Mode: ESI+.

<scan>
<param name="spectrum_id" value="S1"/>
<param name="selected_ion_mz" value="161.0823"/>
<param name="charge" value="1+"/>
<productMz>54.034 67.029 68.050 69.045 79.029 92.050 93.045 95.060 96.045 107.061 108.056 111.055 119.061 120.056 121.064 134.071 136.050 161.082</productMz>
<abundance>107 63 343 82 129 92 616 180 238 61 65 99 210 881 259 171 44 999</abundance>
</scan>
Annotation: Ion formula C8H9N4+; adduct and structure open. (p = 1.00). Retention 0.0 min.
Assigned peaks: 54.034 = C3H4N+ | 67.029 = C3H3N2+ | 68.050 = C4H6N+ | 69.045 = C3H5N2+ | 79.029 = C4H3N2+ | 92.050 = C6H6N+ | 93.045 = C5H5N2+ | 95.060 = C5H7N2+ | 107.061 = C6H7N2+ | 108.056 = C5H6N3+ | 119.061 = C7H7N2+ | 120.056 = C6H6N3+ | 121.064 = C6H7N3+• | 134.071 = C7H8N3+ | 161.082 = precursor

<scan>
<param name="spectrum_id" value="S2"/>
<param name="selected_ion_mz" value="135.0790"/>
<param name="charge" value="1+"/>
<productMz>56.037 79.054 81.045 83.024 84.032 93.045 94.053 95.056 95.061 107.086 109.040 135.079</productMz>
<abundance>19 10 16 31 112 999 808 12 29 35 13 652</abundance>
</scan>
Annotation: Not annotated. Retention 0.0 min.

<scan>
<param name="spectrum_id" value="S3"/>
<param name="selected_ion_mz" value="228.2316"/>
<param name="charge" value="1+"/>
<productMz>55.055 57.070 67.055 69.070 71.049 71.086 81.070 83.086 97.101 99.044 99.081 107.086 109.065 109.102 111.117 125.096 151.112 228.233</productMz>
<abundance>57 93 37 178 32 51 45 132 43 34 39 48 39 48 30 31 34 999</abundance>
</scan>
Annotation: Ion formula C14H30NO+; adduct and structure open. (p = 0.95). Retention 0.1 min.
Assigned peaks: 55.055 = C4H7+ | 57.070 = C4H9+ | 67.055 = C5H7+ | 69.070 = C5H9+ | 71.049 = C4H7O+ | 71.086 = C5H11+ | 81.070 = C6H9+ | 83.086 = C6H11+ | 97.101 = C7H13+ | 99.081 = C6H11O+ | 107.086 = C8H11+ | 109.102 = C8H13+ | 111.117 = C8H15+ | 228.233 = precursor

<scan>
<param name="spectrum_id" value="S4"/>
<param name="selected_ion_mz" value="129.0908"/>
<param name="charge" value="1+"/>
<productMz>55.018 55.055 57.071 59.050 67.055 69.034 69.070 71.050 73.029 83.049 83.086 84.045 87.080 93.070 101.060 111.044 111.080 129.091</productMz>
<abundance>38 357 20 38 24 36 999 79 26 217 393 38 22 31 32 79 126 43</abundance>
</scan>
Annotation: C7H13O2+; most likely C7H12O2 as [M+H]+. No structure assigned. (p = 0.89). Retention 0.2 min.
Assigned peaks: 55.055 = C4H7+ | 69.070 = C5H9+ | 71.050 = C4H7O+ | 83.049 = C5H7O+ | 83.086 = C6H11+ | 111.080 = C7H11O+ | 129.091 = precursor

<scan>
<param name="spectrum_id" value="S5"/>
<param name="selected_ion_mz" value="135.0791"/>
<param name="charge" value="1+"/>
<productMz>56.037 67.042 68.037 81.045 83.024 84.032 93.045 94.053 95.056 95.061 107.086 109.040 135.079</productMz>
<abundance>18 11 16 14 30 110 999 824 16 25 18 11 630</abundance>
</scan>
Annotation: No confident match or formula. Retention 0.2 min.

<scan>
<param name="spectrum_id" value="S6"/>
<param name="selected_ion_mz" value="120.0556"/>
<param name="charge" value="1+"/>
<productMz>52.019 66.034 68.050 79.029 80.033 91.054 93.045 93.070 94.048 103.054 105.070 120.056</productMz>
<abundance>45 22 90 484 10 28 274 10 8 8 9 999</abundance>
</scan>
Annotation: Ion formula C6H6N3+; adduct and structure open. (p = 1.00). Retention 0.2 min.
Assigned peaks: 52.019 = C3H2N+ | 66.034 = C4H4N+ | 79.029 = C4H3N2+ | 93.045 = C5H5N2+ | 120.056 = precursor

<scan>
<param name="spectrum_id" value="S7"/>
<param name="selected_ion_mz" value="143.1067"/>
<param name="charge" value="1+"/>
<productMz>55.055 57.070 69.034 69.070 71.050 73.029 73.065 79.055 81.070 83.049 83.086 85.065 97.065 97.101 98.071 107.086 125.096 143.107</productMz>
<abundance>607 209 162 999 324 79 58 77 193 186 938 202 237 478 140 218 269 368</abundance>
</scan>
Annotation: C8H15O2+; most likely C8H14O2 as [M+H]+. No structure assigned. (p = 0.81). Retention 0.2 min.
Ranked candidates for C8H14O2 [M+H]+: 0.10 CCCC1CCCC(=O)O1 | 0.90 other
Assigned peaks: 55.055 = C4H7+ | 57.070 = C4H9+ | 69.034 = C4H5O+ | 69.070 = C5H9+ | 71.050 = C4H7O+ | 73.029 = C3H5O2+ | 73.065 = C4H9O+ | 79.055 = C6H7+ | 81.070 = C6H9+ | 83.049 = C5H7O+ | 83.086 = C6H11+ | 85.065 = C5H9O+ | 97.065 = C6H9O+ | 97.101 = C7H13+ | 107.086 = C8H11+ | 143.107 = precursor

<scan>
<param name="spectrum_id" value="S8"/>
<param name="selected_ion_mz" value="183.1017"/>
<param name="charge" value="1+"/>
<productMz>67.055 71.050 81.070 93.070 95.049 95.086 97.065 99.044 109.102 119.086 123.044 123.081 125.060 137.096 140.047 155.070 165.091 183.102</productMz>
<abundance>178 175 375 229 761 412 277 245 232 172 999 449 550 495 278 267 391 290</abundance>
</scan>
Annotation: C10H15O3+; most likely C10H14O3 as [M+H]+. No structure assigned. (p = 0.78). Retention 0.2 min.
Ranked candidates for C10H14O3 [M+H]+: 0.08 Ramulosin, CC1CC2CCCC(O)=C2C(=O)O1 | 0.05 Xylariolide F, Cc1oc(=O)ccc1CCC(C)O | 0.87 other
Assigned peaks: 67.055 = C5H7+ | 71.050 = C4H7O+ | 81.070 = C6H9+ | 93.070 = C7H9+ | 95.049 = C6H7O+ | 95.086 = C7H11+ | 97.065 = C6H9O+ | 99.044 = C5H7O2+ | 109.102 = C8H13+ | 119.086 = C9H11+ | 123.044 = C7H7O2+ | 125.060 = C7H9O2+ | 137.096 = C9H13O+ | 140.047 = C7H8O3+• | 155.070 = C8H11O3+ | 165.091 = C10H13O2+ | 183.102 = precursor

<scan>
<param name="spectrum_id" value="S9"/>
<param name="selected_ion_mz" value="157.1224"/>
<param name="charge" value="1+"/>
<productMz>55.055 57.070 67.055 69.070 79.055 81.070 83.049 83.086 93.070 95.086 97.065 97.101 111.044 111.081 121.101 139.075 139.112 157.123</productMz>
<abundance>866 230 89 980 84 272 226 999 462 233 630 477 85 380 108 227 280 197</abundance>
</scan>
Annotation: C9H17O2+; most likely C9H16O2 as [M+H]+. No structure assigned. Class: Lactones. (p = 0.97). Retention 0.3 min.
Ranked candidates for C9H16O2 [M+H]+: 0.07 Hept-trans-2-en-1-yl acetate, CCCCC=CCOC(C)=O | 0.06 hex-2-en-1-yl propanoate, CCCC=CCOC(=O)CC | 0.04 Delta-nonalactone, CCCCC1CCCC(=O)O1 | 0.03 Allyl hexanoate, C=CCOC(=O)CCCCC | 0.80 other
Assigned peaks: 55.055 = C4H7+ | 57.070 = C4H9+ | 67.055 = C5H7+ | 69.070 = C5H9+ | 79.055 = C6H7+ | 81.070 = C6H9+ | 83.049 = C5H7O+ | 83.086 = C6H11+ | 93.070 = C7H9+ | 95.086 = C7H11+ | 97.065 = C6H9O+ | 97.101 = C7H13+ | 111.081 = C7H11O+ | 139.112 = C9H15O+ | 157.123 = precursor

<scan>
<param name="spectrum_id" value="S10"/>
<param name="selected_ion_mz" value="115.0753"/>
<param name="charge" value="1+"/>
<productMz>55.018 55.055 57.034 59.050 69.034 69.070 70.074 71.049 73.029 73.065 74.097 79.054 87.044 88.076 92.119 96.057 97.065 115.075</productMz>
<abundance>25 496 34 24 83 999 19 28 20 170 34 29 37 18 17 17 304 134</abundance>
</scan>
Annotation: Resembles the [M+H]+ spectrum of Mevalolactone (CC1(O)CCOC(=O)C1, m/z 131.0703); the precursor differs by -O. Ion C6H11O2+, neutral C6H10O2. Probably one oxygen fewer (a deoxy form); the site is not known. Retention 0.3 min.
Assigned peaks: 55.055 = C4H7+ | 59.050 = C3H7O+ | 69.034 = C4H5O+ | 69.070 = C5H9+ | 71.049 = C4H7O+ | 73.065 = C4H9O+ | 79.054 = C6H7+ | 87.044 = C4H7O2+ | 97.065 = C6H9O+ | 115.075 = precursor

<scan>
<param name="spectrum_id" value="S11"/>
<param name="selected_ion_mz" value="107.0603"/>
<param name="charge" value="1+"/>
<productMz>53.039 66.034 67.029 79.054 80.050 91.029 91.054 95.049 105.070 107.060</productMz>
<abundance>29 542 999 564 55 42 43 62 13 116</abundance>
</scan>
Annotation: Ion formula C6H7N2+; adduct and structure open. (p = 1.00). Retention 0.4 min.
Assigned peaks: 66.034 = C4H4N+ | 67.029 = C3H3N2+ | 80.050 = C5H6N+ | 91.029 = C5H3N2+ | 107.060 = precursor

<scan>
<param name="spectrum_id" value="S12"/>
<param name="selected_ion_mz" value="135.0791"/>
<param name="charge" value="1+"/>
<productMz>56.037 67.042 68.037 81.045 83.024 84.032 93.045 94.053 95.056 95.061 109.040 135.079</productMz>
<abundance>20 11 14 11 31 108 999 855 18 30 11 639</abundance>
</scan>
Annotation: Not annotated. Retention 0.4 min.

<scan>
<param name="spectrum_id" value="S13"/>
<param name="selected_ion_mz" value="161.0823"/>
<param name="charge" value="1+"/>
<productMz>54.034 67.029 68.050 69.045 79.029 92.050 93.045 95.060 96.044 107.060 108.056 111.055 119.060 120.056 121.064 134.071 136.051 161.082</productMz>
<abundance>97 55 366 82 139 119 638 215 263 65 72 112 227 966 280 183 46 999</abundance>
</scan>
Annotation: Ion formula C8H9N4+; adduct and structure open. (p = 1.00). Retention 0.4 min.
Assigned peaks: 54.034 = C3H4N+ | 67.029 = C3H3N2+ | 68.050 = C4H6N+ | 69.045 = C3H5N2+ | 79.029 = C4H3N2+ | 92.050 = C6H6N+ | 93.045 = C5H5N2+ | 95.060 = C5H7N2+ | 107.060 = C6H7N2+ | 108.056 = C5H6N3+ | 119.060 = C7H7N2+ | 120.056 = C6H6N3+ | 121.064 = C6H7N3+• | 134.071 = C7H8N3+ | 161.082 = precursor

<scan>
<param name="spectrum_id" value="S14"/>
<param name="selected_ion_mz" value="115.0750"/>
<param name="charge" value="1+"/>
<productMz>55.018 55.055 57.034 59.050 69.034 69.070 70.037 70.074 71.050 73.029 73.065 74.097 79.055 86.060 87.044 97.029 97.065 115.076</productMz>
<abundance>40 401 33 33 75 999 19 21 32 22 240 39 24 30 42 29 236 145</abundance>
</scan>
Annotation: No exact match. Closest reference: Mevalolactone, CC1(O)CCOC(=O)C1 ([M+H]+ 131.0703), shifted by -15.9949 (-O). That gives C6H10O2 ([M+H]+). Most simply one oxygen fewer (a deoxy form), position undetermined. Retention 0.5 min.
Assigned peaks: 55.055 = C4H7+ | 59.050 = C3H7O+ | 69.034 = C4H5O+ | 69.070 = C5H9+ | 71.050 = C4H7O+ | 73.065 = C4H9O+ | 79.055 = C6H7+ | 87.044 = C4H7O2+ | 97.065 = C6H9O+ | 115.076 = precursor

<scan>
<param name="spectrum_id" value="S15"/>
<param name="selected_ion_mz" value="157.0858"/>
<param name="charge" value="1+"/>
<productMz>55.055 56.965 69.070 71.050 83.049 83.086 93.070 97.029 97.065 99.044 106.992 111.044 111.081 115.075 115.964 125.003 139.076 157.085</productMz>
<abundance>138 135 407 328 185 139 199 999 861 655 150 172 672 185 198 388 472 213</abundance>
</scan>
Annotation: Ion formula C8H13O3+; adduct and structure open. (p = 1.00). Retention 0.6 min.
Assigned peaks: 55.055 = C4H7+ | 69.070 = C5H9+ | 71.050 = C4H7O+ | 83.049 = C5H7O+ | 83.086 = C6H11+ | 93.070 = C7H9+ | 97.029 = C5H5O2+ | 97.065 = C6H9O+ | 99.044 = C5H7O2+ | 111.044 = C6H7O2+ | 111.081 = C7H11O+ | 115.075 = C6H11O2+ | 139.076 = C8H11O2+ | 157.085 = precursor

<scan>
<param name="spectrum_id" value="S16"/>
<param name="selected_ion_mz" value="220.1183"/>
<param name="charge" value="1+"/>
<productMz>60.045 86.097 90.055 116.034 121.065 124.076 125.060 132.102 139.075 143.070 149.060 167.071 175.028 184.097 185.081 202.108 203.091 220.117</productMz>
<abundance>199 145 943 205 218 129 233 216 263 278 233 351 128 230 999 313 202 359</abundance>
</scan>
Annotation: C9H18NO5+; most likely C9H17NO5 as [M+H]+. No structure assigned. (p = 0.90). Retention 0.6 min.
Assigned peaks: 60.045 = C2H6NO+ | 86.097 = C5H12N+ | 90.055 = C3H8NO2+ | 116.034 = C4H6NO3+ | 121.065 = C8H9O+ | 124.076 = C7H10NO+ | 125.060 = C7H9O2+ | 132.102 = C6H14NO2+ | 139.075 = C8H11O2+ | 143.070 = C7H11O3+ | 149.060 = C9H9O2+ | 167.071 = C9H11O3+ | 184.097 = C9H14NO3+ | 185.081 = C9H13O4+ | 202.108 = C9H16NO4+ | 203.091 = C9H15O5+ | 220.117 = precursor

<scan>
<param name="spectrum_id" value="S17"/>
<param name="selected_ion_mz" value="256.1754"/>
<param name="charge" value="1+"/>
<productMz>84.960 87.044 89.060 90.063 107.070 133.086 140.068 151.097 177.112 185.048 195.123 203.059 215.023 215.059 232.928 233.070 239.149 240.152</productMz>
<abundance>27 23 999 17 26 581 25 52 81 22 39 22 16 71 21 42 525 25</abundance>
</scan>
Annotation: Formula C10H22O6, ion [M+NH4]+. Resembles pentaethylene glycol (OCCOCCOCCOCCOCCO) but not peak for peak; possibly an isomer. Retention 0.6 min.
Assigned peaks: 87.044 = C4H7O2+ | 89.060 = C4H9O2+ | 133.086 = C6H13O3+ | 177.112 = C8H17O4+

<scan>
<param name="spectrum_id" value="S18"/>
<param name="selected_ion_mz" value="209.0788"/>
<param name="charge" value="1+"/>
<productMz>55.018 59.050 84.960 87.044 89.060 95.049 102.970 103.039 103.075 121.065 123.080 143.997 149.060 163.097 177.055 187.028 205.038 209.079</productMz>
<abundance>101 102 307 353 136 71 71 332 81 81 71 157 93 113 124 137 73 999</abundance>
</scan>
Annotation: C9H14NaO4+; most likely C9H14O4 as [M+Na]+. No structure assigned. This ion alone may not settle the call. (p = 0.91). Retention 0.6 min.
Assigned peaks: 55.018 = C3H3O+ | 59.050 = C3H7O+ | 87.044 = C4H7O2+ | 89.060 = C4H9O2+ | 95.049 = C6H7O+ | 103.039 = C4H7O3+ | 103.075 = C5H11O2+ | 121.065 = C8H9O+ | 149.060 = C9H9O2+ | 209.079 = precursor

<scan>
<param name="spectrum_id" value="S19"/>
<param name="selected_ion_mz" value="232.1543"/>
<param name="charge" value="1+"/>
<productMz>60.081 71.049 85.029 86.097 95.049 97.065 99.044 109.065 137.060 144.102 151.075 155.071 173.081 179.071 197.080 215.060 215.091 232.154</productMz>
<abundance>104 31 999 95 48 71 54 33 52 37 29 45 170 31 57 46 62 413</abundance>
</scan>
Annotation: Lipid: CAR 4:0 (C11H21NO4, [M+H]+). Retention 0.8 min.
Assigned peaks: 60.081 = C3H10N+ | 85.029 = C4H5O2+ | 86.097 = C5H12N+ | 95.049 = C6H7O+ | 97.065 = C6H9O+ | 99.044 = C5H7O2+ | 137.060 = C8H9O2+ | 155.071 = C8H11O3+ | 173.081 = C8H13O4+ | 232.154 = precursor

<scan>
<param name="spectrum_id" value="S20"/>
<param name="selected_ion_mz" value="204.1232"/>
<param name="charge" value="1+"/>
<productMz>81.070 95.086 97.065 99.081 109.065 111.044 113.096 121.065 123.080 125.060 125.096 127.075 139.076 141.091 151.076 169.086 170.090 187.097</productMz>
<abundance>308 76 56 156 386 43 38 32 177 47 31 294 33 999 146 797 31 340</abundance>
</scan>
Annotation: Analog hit: gamma-Octanolactone | CCCCC1CCC(=O)O1 | [M+NH4]+ | delta +43.9898 | +CO2. So [M+NH4]+ of C9H14O4. Treat the relationship as a lead only. Retention 0.8 min.
Assigned peaks: 81.070 = C6H9+ | 111.044 = C6H7O2+ | 125.060 = C7H9O2+ | 127.075 = C7H11O2+ | 141.091 = C8H13O2+ | 151.076 = C9H11O2+ | 169.086 = C9H13O3+ | 187.097 = C9H15O4+

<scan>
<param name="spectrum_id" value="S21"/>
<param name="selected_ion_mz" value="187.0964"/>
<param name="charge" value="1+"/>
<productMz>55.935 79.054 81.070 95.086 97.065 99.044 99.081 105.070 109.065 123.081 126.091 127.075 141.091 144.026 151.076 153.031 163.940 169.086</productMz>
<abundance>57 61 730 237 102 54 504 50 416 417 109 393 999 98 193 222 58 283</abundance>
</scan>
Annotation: C9H15O4+; most likely C9H14O4 as [M+H]+. No structure assigned. (p = 0.94). Retention 0.8 min.
Assigned peaks: 79.054 = C6H7+ | 81.070 = C6H9+ | 95.086 = C7H11+ | 97.065 = C6H9O+ | 99.044 = C5H7O2+ | 99.081 = C6H11O+ | 105.070 = C8H9+ | 109.065 = C7H9O+ | 127.075 = C7H11O2+ | 141.091 = C8H13O2+ | 151.076 = C9H11O2+ | 169.086 = C9H13O3+

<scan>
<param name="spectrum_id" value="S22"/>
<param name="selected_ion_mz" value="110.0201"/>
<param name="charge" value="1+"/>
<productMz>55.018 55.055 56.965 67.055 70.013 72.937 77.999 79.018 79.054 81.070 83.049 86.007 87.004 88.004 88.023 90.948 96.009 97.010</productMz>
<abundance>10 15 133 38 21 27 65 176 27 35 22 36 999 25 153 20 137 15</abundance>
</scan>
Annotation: Unknown. Retention 0.9 min.

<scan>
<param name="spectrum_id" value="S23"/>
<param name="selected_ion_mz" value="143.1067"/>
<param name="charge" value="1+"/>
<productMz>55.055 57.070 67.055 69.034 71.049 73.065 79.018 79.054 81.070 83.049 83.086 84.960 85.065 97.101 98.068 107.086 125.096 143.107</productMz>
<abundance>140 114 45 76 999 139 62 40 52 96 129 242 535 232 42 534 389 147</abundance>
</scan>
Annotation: Ion formula C8H15O2+; adduct and structure open. (p = 1.00). Retention 1.0 min.
Assigned peaks: 55.055 = C4H7+ | 57.070 = C4H9+ | 67.055 = C5H7+ | 69.034 = C4H5O+ | 71.049 = C4H7O+ | 73.065 = C4H9O+ | 81.070 = C6H9+ | 83.049 = C5H7O+ | 83.086 = C6H11+ | 85.065 = C5H9O+ | 97.101 = C7H13+ | 107.086 = C8H11+ | 143.107 = precursor

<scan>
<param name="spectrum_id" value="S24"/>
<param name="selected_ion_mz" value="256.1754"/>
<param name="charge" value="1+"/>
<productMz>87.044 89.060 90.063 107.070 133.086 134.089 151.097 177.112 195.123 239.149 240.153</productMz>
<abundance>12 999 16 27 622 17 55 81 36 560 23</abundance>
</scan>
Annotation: Best structure, with high confidence: pentaethylene glycol, OCCOCCOCCOCCOCCO (C10H22O6, [M+NH4]+). (p = 0.91). Retention 1.0 min.
Ranked candidates for C10H22O6 [M+NH4]+: 0.91 pentaethylene glycol, OCCOCCOCCOCCOCCO | 0.09 other
Assigned peaks: 89.060 = C4H9O2+ (*CCOCCO) | 133.086 = C6H13O3+ (*CCOCCOCCO) | 151.097 = C6H15O4+ (*OCCOCCOCCO) | 177.112 = C8H17O4+ (*CCOCCOCCOCCO) | 239.149 = C10H23O6+

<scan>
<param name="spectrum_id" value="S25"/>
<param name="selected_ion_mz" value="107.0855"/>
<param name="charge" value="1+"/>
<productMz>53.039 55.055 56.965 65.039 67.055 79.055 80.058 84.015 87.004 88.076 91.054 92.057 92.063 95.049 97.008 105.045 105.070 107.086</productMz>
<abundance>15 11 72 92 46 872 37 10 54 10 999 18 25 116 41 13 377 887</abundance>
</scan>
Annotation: Ion formula C8H11+; adduct and structure open. (p = 1.00). Retention 1.0 min.
Assigned peaks: 65.039 = C5H5+ | 67.055 = C5H7+ | 79.055 = C6H7+ | 91.054 = C7H7+ | 107.086 = precursor

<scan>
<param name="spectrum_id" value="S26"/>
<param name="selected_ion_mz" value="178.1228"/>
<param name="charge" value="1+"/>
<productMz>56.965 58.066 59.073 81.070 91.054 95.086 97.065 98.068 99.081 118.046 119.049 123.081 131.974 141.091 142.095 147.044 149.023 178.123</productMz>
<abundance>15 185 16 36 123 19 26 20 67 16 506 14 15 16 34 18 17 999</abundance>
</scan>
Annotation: Ion formula C11H16NO+; adduct and structure open. (p = 1.00). Retention 1.1 min.
Ranked candidates for C11H16NO [M]+: 0.29 (3-formylphenyl)methyl-trimethylazanium, C[N+](C)(C)Cc1cccc(C=O)c1 | 0.27 (2-formylphenyl)methyl-trimethylazanium, C[N+](C)(C)Cc1ccccc1C=O | 0.16 trimethyl(phenacyl)azanium, C[N+](C)(C)CC(=O)c1ccccc1 | 0.04 (4-formylphenyl)methyl-trimethylazanium, C[N+](C)(C)Cc1ccc(C=O)cc1 | 0.24 other
Assigned peaks: 58.066 = C3H8N+ | 81.070 = C6H9+ | 91.054 = C7H7+ | 97.065 = C6H9O+ | 99.081 = C6H11O+ | 119.049 = C8H7O+ | 178.123 = precursor

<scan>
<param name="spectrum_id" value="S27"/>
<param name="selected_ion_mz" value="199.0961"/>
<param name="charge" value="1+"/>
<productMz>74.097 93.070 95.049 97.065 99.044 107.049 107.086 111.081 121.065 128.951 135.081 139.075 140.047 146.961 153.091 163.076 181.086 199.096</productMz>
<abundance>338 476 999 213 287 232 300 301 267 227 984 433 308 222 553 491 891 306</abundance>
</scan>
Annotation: C10H15O4+; most likely C10H14O4 as [M+H]+. No structure assigned. (p = 0.91). Retention 1.2 min.
Assigned peaks: 93.070 = C7H9+ | 95.049 = C6H7O+ | 97.065 = C6H9O+ | 99.044 = C5H7O2+ | 107.049 = C7H7O+ | 107.086 = C8H11+ | 111.081 = C7H11O+ | 121.065 = C8H9O+ | 135.081 = C9H11O+ | 139.075 = C8H11O2+ | 140.047 = C7H8O3+• | 153.091 = C9H13O2+ | 163.076 = C10H11O2+ | 181.086 = C10H13O3+ | 199.096 = precursor

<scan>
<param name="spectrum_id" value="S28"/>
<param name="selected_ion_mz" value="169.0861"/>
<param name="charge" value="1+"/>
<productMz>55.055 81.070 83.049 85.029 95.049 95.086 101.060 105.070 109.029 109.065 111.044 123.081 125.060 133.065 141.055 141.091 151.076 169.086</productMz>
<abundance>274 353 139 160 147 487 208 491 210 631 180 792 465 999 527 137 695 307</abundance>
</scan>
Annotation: Ion formula C9H13O3+; adduct and structure open. (p = 1.00). Retention 1.2 min.
Assigned peaks: 55.055 = C4H7+ | 81.070 = C6H9+ | 83.049 = C5H7O+ | 85.029 = C4H5O2+ | 95.049 = C6H7O+ | 95.086 = C7H11+ | 101.060 = C5H9O2+ | 105.070 = C8H9+ | 109.029 = C6H5O2+ | 109.065 = C7H9O+ | 111.044 = C6H7O2+ | 125.060 = C7H9O2+ | 133.065 = C9H9O+ | 141.055 = C7H9O3+ | 141.091 = C8H13O2+ | 151.076 = C9H11O2+ | 169.086 = precursor

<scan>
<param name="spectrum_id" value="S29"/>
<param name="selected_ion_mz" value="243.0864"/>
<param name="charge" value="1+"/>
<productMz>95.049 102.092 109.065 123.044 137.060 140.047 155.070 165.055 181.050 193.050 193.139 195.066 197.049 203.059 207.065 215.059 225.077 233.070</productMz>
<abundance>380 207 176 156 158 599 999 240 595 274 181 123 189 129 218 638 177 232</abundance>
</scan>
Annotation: C11H15O6+; most likely C11H14O6 as [M+H]+. No structure assigned. Class: Organooxygen compounds. (p = 0.95). Retention 1.2 min.
Ranked candidates for C11H14O6 [M+H]+: 0.48 2,3-dihydroxy-1-(4-hydroxy-3,5-dimethoxyphenyl)propan-1-one, COc1cc(C(=O)C(O)CO)cc(OC)c1O | 0.04 methyl 2-hydroxy-2-(4-hydroxy-3,5-dimethoxyphenyl)acetate, COC(=O)C(O)c1cc(OC)c(O)c(OC)c1 | 0.48 other
Assigned peaks: 95.049 = C6H7O+ | 109.065 = C7H9O+ | 123.044 = C7H7O2+ | 137.060 = C8H9O2+ | 140.047 = C7H8O3+• | 155.070 = C8H11O3+ | 165.055 = C9H9O3+ | 181.050 = C9H9O4+ | 193.050 = C10H9O4+ | 195.066 = C10H11O4+ | 207.065 = C11H11O4+ | 225.077 = C11H13O5+

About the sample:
Source: Homo sapiens
Instrument: Q Exactive
Clinical group: healthy
Extract: ethanol-water (9:1)
Material: vagina
Method: C18 positive ESI, Q Exactive
Dataset: Amerindians UrbanizationGradient
